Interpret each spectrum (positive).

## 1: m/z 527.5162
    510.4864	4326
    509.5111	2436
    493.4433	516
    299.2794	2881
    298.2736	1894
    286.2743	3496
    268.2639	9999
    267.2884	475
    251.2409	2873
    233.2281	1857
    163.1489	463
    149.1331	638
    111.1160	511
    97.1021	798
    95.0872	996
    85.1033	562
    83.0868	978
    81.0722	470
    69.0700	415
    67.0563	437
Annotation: Ion formula probably C32H67N2O3+. Confidence 0.82. Elutes at 11.3 min.
Peak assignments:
- 69.0700 = C5H9+
- 83.0868 = C6H11+
- 95.0872 = C7H11+
- 97.1021 = C7H13+
- 111.1160 = C8H15+
- 149.1331 = C11H17+
- 163.1489 = C12H19+
- 233.2281 = C17H29+
- 268.2639 = C17H34NO+
- 286.2743 = C17H36NO2+
- 298.2736 = C18H36NO2+
- 510.4864 = C32H64NO3+ (NH3 lost)

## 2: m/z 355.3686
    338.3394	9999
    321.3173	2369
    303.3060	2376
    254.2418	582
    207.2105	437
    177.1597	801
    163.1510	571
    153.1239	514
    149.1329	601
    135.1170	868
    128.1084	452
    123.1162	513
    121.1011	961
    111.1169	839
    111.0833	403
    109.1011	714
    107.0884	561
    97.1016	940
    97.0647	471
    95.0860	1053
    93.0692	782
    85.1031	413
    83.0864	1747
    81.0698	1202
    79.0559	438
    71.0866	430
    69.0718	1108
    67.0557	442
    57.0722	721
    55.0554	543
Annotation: Ion formula probably C22H47N2O+. Confidence 0.81. Elutes at 9.8 min.
Peak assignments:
- 55.0554 = C4H7+
- 67.0557 = C5H7+
- 71.0866 = C5H11+
- 79.0559 = C6H7+
- 81.0698 = C6H9+
- 83.0864 = C6H11+
- 93.0692 = C7H9+
- 95.0860 = C7H11+
- 97.0647 = C6H9O+
- 97.1016 = C7H13+
- 109.1011 = C8H13+
- 111.1169 = C8H15+
- 121.1011 = C9H13+
- 123.1162 = C9H15+
- 128.1084 = C7H14NO+
- 135.1170 = C10H15+
- 149.1329 = C11H17+
- 338.3394 = C22H44NO+ (NH3 lost)

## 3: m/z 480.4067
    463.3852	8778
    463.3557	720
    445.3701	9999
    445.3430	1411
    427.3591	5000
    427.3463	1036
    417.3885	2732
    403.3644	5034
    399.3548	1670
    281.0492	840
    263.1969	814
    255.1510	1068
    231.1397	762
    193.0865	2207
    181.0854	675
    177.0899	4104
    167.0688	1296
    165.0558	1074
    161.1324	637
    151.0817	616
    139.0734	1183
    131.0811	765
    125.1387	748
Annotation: Ion formula C29H54NO4+; adduct and structure open. Confidence 1.00. Elutes at 10.0 min.
Peak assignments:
- 161.1324 = C12H17+
- 165.0558 = C9H9O3+
- 167.0688 = C9H11O3+
- 177.0899 = C11H13O2+
- 181.0854 = C10H13O3+
- 193.0865 = C11H13O3+
- 231.1397 = C15H19O2+
- 427.3591 = C29H47O2+ (2 H2O + NH3 lost)
- 445.3701 = C29H49O3+ (H2O + NH3 lost)

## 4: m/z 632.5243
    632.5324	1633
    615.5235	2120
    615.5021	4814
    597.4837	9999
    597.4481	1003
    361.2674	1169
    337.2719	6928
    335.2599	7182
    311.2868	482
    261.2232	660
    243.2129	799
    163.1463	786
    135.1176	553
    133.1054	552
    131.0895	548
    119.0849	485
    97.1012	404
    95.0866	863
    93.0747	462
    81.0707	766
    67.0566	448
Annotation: Ion formula C39H70NO5+; adduct and structure open. Class: Glycerolipids. Confidence 1.00. Elutes at 10.7 min.
Peak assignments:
- 81.0707 = C6H9+
- 95.0866 = C7H11+
- 97.1012 = C7H13+
- 119.0849 = C9H11+
- 135.1176 = C10H15+
- 243.2129 = C18H27+
- 261.2232 = C18H29O+
- 335.2599 = C21H35O3+
- 337.2719 = C21H37O3+
- 597.4837 = C39H65O4+ (H2O + NH3 lost)
- 615.5021 = C39H67O5+ (NH3 lost)
- 632.5324 = precursor

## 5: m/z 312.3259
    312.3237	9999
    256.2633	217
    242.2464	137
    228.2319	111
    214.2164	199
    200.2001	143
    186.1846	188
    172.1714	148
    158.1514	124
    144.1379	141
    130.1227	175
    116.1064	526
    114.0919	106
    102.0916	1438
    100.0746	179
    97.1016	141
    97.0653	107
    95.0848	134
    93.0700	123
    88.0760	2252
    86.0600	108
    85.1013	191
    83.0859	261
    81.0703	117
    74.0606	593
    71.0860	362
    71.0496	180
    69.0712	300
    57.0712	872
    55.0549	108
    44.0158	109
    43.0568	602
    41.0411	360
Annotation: Ion formula C20H42NO+; adduct and structure open. Class: Fatty Acyls. Confidence 1.00. Elutes at 9.8 min.
Peak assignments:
- 55.0549 = C4H7+
- 57.0712 = C4H9+
- 69.0712 = C5H9+
- 71.0496 = C4H7O+
- 71.0860 = C5H11+
- 74.0606 = C3H8NO+
- 81.0703 = C6H9+
- 83.0859 = C6H11+
- 85.1013 = C6H13+
- 86.0600 = C4H8NO+
- 88.0760 = C4H10NO+
- 93.0700 = C7H9+
- 95.0848 = C7H11+
- 97.0653 = C6H9O+
- 97.1016 = C7H13+
- 100.0746 = C5H10NO+
- 102.0916 = C5H12NO+
- 114.0919 = C6H12NO+ (C14H30 lost)
- 116.1064 = C6H14NO+ (C14H28 lost)
- 130.1227 = C7H16NO+ (C13H26 lost)
- 144.1379 = C8H18NO+ (C12H24 lost)
- 172.1714 = C10H22NO+ (C10H20 lost)
- 186.1846 = C11H24NO+ (C9H18 lost)
- 200.2001 = C12H26NO+ (C8H16 lost)
- 214.2164 = C13H28NO+ (C7H14 lost)
- 228.2319 = C14H30NO+ (C6H12 lost)
- 242.2464 = C15H32NO+ (C5H10 lost)
- 256.2633 = C16H34NO+ (C4H8 lost)
- 312.3237 = precursor

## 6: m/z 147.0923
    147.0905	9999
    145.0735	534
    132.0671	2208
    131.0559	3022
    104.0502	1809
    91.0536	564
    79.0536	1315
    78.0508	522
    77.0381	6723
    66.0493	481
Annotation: Likely formula C9H10N2 ([M+H]+, ion C9H11N2+). Confidence 0.97. Elutes at 11.9 min.
Peak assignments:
- 77.0381 = C6H5+ (C3H6N2 lost)
- 79.0536 = C6H7+ (C3H4N2 lost)
- 91.0536 = C7H7+ (C2H4N2 lost)
- 104.0502 = C7H6N+ (C2H5N lost)
- 147.0905 = precursor

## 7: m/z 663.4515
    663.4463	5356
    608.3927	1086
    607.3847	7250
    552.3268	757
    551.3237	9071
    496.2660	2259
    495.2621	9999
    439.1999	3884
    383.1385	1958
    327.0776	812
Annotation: Formula only (level 4): C42H63O4P, [M+H]+. Elutes at 10.9 min.
Peak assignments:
- 383.1385 = C22H24O4P+
- 439.1999 = C26H32O4P+
- 495.2621 = C30H40O4P+ (C12H24 lost)
- 551.3237 = C34H48O4P+ (C8H16 lost)

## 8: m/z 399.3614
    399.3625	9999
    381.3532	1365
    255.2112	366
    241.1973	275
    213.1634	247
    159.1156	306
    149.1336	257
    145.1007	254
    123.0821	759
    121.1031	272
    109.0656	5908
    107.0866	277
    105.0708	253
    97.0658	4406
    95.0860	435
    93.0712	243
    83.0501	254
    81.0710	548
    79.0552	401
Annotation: Ion formula C28H47O+; adduct and structure open. Class: Steroids and steroid derivatives. Confidence 1.00. Elutes at 10.6 min.
Peak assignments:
- 79.0552 = C6H7+
- 81.0710 = C6H9+
- 83.0501 = C5H7O+
- 93.0712 = C7H9+
- 95.0860 = C7H11+
- 97.0658 = C6H9O+
- 105.0708 = C8H9+
- 107.0866 = C8H11+
- 109.0656 = C7H9O+
- 123.0821 = C8H11O+
- 145.1007 = C11H13+
- 149.1336 = C11H17+
- 159.1156 = C12H15+
- 213.1634 = C16H21+ (C12H26O lost)
- 241.1973 = C18H25+ (C10H22O lost)
- 255.2112 = C19H27+ (C9H20O lost)
- 381.3532 = C28H45+ (H2O lost)
- 399.3625 = precursor

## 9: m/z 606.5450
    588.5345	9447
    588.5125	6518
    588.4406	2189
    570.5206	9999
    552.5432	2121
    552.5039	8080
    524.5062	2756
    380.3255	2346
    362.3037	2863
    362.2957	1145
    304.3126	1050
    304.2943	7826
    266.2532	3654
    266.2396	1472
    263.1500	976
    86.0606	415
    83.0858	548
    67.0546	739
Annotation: Ion formula probably C38H72NO4+. Confidence 0.70. Elutes at 11.4 min.
Peak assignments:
- 67.0546 = C5H7+
- 83.0858 = C6H11+
- 86.0606 = C4H8NO+
- 362.3037 = C23H40NO2+
- 524.5062 = C33H66NO3+ (C5H6O lost)
- 552.5039 = C34H66NO4+ (C4H6 lost)
- 570.5206 = C38H68NO2+ (2 H2O lost)
- 588.5345 = C38H70NO3+ (H2O lost)

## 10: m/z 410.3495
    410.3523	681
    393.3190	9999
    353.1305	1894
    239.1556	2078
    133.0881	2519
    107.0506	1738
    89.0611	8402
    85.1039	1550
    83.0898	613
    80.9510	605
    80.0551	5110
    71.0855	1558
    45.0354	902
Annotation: Ion formula C21H48NO6+; adduct and structure open. Class: Organooxygen compounds. Confidence 0.99. Elutes at 12.6 min.
Peak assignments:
- 71.0855 = C5H11+
- 107.0506 = C7H7O+
- 393.3190 = C21H45O6+ (NH3 lost)
- 410.3523 = precursor

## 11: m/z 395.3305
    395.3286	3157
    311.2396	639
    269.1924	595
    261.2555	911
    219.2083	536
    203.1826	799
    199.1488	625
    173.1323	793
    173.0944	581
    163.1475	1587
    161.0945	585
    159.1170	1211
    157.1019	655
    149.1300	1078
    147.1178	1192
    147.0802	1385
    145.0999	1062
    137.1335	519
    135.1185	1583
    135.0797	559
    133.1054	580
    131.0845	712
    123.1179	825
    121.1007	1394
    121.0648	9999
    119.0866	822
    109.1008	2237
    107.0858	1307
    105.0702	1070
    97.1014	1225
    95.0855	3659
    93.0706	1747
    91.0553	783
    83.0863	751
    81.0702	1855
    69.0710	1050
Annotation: Ion formula C28H43O+; adduct and structure open. Class: Steroids and steroid derivatives. Confidence 0.95. Elutes at 9.8 min.
Peak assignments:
- 69.0710 = C5H9+
- 81.0702 = C6H9+
- 83.0863 = C6H11+
- 91.0553 = C7H7+
- 93.0706 = C7H9+
- 95.0855 = C7H11+
- 97.1014 = C7H13+
- 105.0702 = C8H9+
- 107.0858 = C8H11+
- 109.1008 = C8H13+
- 119.0866 = C9H11+
- 121.0648 = C8H9O+
- 121.1007 = C9H13+
- 123.1179 = C9H15+
- 131.0845 = C10H11+
- 135.0797 = C9H11O+
- 135.1185 = C10H15+
- 137.1335 = C10H17+
- 145.0999 = C11H13+
- 147.0802 = C10H11O+
- 147.1178 = C11H15+
- 157.1019 = C12H13+
- 159.1170 = C12H15+
- 163.1475 = C12H19+
- 173.1323 = C13H17+
- 199.1488 = C15H19+ (C13H24O lost)
- 261.2555 = C19H33+ (C9H10O lost)
- 269.1924 = C19H25O+ (C9H18 lost)
- 311.2396 = C22H31O+ (C6H12 lost)
- 395.3286 = precursor

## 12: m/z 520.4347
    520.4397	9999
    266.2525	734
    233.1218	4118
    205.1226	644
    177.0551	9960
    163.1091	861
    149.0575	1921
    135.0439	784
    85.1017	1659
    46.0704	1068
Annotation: Likely formula C32H54O4 ([M+NH4]+, ion C32H58NO4+). Confidence 0.91. Elutes at 10.7 min.
Peak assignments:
- 85.1017 = C6H13+
- 135.0439 = C8H7O2+
- 177.0551 = C10H9O3+
- 205.1226 = C13H17O2+
- 520.4397 = precursor

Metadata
Source given for the study: unidentified soil organisms
MS platform: TripleTOF 5600
Method: positive mode, TripleTOF 5600
Material: soil
Dataset: Nitrogen deposition soil samples
Accession: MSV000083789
